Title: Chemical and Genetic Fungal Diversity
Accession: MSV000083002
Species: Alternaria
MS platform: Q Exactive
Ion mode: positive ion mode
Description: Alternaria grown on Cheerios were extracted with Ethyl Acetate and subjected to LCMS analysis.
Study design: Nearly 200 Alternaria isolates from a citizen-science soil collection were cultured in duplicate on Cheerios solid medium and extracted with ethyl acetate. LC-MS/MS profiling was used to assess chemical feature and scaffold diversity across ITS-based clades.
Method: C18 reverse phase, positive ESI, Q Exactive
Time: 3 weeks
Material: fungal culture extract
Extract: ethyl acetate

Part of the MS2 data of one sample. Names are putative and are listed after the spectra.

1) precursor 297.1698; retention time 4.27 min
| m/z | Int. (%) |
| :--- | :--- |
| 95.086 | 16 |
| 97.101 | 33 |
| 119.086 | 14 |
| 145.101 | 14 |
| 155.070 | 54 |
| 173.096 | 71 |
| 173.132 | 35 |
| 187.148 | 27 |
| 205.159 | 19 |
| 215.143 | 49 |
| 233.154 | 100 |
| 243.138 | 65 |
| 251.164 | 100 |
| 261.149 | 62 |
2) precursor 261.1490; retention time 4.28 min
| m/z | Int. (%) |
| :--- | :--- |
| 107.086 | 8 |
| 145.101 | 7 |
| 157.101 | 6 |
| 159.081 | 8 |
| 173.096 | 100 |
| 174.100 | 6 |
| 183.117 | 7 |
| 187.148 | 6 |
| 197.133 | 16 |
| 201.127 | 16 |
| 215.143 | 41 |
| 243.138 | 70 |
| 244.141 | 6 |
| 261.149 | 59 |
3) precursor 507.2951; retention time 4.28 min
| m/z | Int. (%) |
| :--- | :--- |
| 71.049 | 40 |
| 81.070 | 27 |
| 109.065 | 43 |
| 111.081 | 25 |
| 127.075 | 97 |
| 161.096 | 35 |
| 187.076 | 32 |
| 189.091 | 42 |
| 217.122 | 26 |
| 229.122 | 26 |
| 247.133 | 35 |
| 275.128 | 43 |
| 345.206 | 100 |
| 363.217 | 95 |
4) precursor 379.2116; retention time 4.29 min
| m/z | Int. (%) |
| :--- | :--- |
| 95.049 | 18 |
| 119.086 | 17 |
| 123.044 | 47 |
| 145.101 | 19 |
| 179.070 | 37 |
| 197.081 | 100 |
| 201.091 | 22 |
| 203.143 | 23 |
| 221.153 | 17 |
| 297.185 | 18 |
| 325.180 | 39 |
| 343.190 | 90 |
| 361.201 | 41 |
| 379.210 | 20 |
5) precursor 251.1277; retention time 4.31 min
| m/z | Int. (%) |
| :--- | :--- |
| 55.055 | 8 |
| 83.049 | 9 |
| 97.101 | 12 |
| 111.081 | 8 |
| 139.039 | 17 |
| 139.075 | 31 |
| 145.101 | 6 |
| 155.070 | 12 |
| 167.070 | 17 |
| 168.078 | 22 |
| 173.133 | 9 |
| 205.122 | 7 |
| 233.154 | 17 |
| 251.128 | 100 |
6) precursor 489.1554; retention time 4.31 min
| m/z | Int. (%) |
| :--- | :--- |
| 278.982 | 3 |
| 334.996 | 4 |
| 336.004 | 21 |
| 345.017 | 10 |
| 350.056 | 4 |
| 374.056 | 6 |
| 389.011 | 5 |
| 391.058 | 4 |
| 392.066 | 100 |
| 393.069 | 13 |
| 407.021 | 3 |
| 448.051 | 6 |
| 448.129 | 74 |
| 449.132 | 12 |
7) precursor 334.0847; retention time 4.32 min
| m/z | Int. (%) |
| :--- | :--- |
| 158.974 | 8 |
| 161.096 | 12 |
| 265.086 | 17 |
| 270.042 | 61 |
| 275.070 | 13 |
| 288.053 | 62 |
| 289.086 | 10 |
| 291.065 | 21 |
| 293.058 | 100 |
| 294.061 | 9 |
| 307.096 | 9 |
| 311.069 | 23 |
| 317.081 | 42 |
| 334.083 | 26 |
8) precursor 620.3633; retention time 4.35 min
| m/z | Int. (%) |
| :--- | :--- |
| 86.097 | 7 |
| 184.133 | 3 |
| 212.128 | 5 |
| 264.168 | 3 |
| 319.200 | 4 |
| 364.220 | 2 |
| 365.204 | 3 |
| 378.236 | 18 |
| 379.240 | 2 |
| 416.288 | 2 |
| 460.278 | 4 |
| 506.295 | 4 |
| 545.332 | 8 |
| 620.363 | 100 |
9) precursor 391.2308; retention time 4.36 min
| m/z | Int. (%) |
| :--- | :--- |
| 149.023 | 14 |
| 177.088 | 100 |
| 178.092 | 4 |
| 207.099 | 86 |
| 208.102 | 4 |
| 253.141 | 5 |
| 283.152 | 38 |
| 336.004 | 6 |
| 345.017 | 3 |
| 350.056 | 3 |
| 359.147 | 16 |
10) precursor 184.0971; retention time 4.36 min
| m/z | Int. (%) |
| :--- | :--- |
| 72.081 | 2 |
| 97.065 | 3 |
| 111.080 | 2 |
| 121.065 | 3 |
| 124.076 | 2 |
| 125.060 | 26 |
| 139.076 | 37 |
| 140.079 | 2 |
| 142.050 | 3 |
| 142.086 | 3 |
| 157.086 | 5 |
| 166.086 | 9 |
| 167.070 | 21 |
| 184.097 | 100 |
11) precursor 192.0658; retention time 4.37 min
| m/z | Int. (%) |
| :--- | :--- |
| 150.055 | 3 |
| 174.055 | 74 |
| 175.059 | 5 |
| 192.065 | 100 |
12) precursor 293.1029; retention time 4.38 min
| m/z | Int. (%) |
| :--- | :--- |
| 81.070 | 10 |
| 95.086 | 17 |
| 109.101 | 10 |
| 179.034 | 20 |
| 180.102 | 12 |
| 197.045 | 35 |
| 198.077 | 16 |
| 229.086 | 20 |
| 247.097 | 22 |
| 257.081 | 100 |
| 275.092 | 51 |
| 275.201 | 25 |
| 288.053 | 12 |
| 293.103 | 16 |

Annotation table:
1 (297.1698): The ion is C16H25O5+.
Peak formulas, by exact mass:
- 95.086 C7H11+
- 97.101 C7H13+
- 119.086 C9H11+
- 145.101 C11H13+
- 155.070 C8H11O3+
- 173.132 C13H17+
- 187.148 C14H19+
- 205.159 C14H21O+ loss of C2H4O4
- 215.143 C15H19O+ loss of CH6O4
- 233.154 C15H21O2+ loss of CH2O2 + H2O
- 243.138 C16H19O2+ loss of 3 H2O
- 251.164 C15H23O3+ loss of CH2O2
- 261.149 C16H21O3+ loss of 2 H2O
2 (261.1490): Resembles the [M+H]+ spectrum of Terrecyclic Acid (C=C1C(=O)CC2C3CCC(C(=O)O)C12CC3(C)C, m/z 249.1485); the precursor differs by +C. So [M+H]+ of C16H20O3. Treat the relationship as a lead only. Possibly an in-source product of 1.
Peak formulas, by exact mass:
- 107.086 C8H11+
- 145.101 C11H13+
- 157.101 C12H13+
- 159.081 C11H11O+
- 173.096 C12H13O+ loss of C4H8O2
- 183.117 C14H15+ loss of C2H6O3
- 187.148 C14H19+ loss of C2H2O3
- 197.133 C15H17+ loss of CH2O2 + H2O
- 201.127 C14H17O+ loss of C2H4O2
- 215.143 C15H19O+ loss of CH2O2
- 243.138 C16H19O2+ loss of H2O
- 261.149 C16H21O3+ (precursor)
3 (507.2951): Best ion formula, uncertain: C28H43O8+.
Peak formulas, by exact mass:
- 71.049 C4H7O+
- 81.070 C6H9+
- 109.065 C7H9O+
- 111.081 C7H11O+
- 127.075 C7H11O2+
- 161.096 C11H13O+
- 187.076 C12H11O2+
- 189.091 C12H13O2+
- 217.122 C14H17O2+
- 229.122 C15H17O2+
- 247.133 C15H19O3+
- 275.128 C16H19O4+
- 345.206 C21H29O4+
- 363.217 C21H31O5+
4 (379.2116): Ion C21H31O6+, likely [M+H]+ of C21H30O6; structure open. Confidence 0.95.
Peak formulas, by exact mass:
- 95.049 C6H7O+
- 119.086 C9H11+
- 123.044 C7H7O2+
- 145.101 C11H13+
- 179.070 C10H11O3+
- 197.081 C10H13O4+
- 201.091 C13H13O2+
- 203.143 C14H19O+
- 221.153 C14H21O2+
- 297.185 C20H25O2+ loss of CH6O4
- 325.180 C21H25O3+ loss of 3 H2O
- 343.190 C21H27O4+ loss of 2 H2O
- 361.201 C21H29O5+ loss of H2O
- 379.210 C21H31O6+ (precursor)
5 (251.1277): Ion C14H19O4+, likely [M+H]+ of C14H18O4; structure open.
Peak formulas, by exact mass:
- 55.055 C4H7+
- 83.049 C5H7O+
- 97.101 C7H13+
- 111.081 C7H11O+
- 139.039 C7H7O3+
- 139.075 C8H11O2+
- 145.101 C11H13+
- 155.070 C8H11O3+ loss of C6H8O
- 167.070 C9H11O3+ loss of C5H8O
- 168.078 C9H12O3+•
- 173.133 C13H17+ loss of CH2O4
- 205.122 C13H17O2+ loss of CH2O2
- 251.128 C14H19O4+ (precursor)
6 (489.1554): No annotation.
7 (334.0847): Unknown.
8 (620.3633): Ion C29H51N5NaO8+, likely [M+Na]+ of C29H51N5O8; structure open. Likely class: Carboxylic acids and derivatives.
Peak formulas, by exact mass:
- 86.097 C5H12N+
- 184.133 C10H18NO2+
- 212.128 C11H18NO3+
- 264.168 C12H23N3NaO2+
- 319.200 C16H28N2NaO3+
- 506.295 C23H41N5NaO6+
- 545.332 C27H46N4NaO6+ loss of C2H5NO2
- 620.363 C29H51N5NaO8+ (precursor)
9 (391.2308): [M+H]+ of C15H30N6O6: Hexa(methoxymethyl)melamine, COCN(COC)c1nc(N(COC)COC)nc(N(COC)COC)n1. Likely class: Organonitrogen compounds.
Structure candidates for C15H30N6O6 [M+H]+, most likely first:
- Hexa(methoxymethyl)melamine, COCN(COC)c1nc(N(COC)COC)nc(N(COC)COC)n1: 0.91
- none of these: 0.09
Peak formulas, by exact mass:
- 149.023 C8H5O3+
- 177.088 C7H9N6+
- 207.099 C8H11N6O+
10 (184.0971): Ion C9H14NO3+, likely [M+H]+ of C9H13NO3; structure open.
Structure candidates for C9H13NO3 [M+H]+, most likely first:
- 3-Aipta, CC(=O)C1=C(O)C(C(C)C)NC1=O: 0.15
- none of these: 0.85
Peak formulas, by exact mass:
- 72.081 C4H10N+
- 97.065 C6H9O+ loss of C3H5NO2
- 111.080 C7H11O+ loss of C2H3NO2
- 121.065 C8H9O+ loss of CH5NO2
- 124.076 C7H10NO+ loss of C2H4O2
- 125.060 C7H9O2+ loss of C2H5NO
- 139.076 C8H11O2+ loss of CH3NO
- 142.050 C6H8NO3+ loss of C3H6
- 142.086 C7H12NO2+ loss of C2H2O
- 157.086 C8H13O3+ loss of HCN
- 166.086 C9H12NO2+ loss of H2O
- 167.070 C9H11O3+ loss of NH3
- 184.097 C9H14NO3+ (precursor)
11 (192.0658): The ion is C10H10NO3+. Confidence 1.00.
Peak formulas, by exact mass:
- 174.055 C10H8NO2+ loss of H2O
- 192.065 C10H10NO3+ (precursor)
12 (293.1029): Ion C15H17O6+, likely [M+H]+ of C15H16O6; structure open. Confidence 0.93.
Structure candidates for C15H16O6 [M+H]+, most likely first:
- Altenuene, COc1cc(O)c2c(c1)C1=CC(O)C(O)CC1(C)OC2=O: 0.13
- none of these: 0.87
Peak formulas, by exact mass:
- 81.070 C6H9+
- 95.086 C7H11+
- 109.101 C8H13+
- 179.034 C9H7O4+
- 197.045 C9H9O5+ loss of C6H8O
- 229.086 C14H13O3+ loss of CH2O2 + H2O
- 247.097 C14H15O4+ loss of CH2O2
- 257.081 C15H13O4+ loss of 2 H2O
- 275.092 C15H15O5+ loss of H2O
- 293.103 C15H17O6+ (precursor)
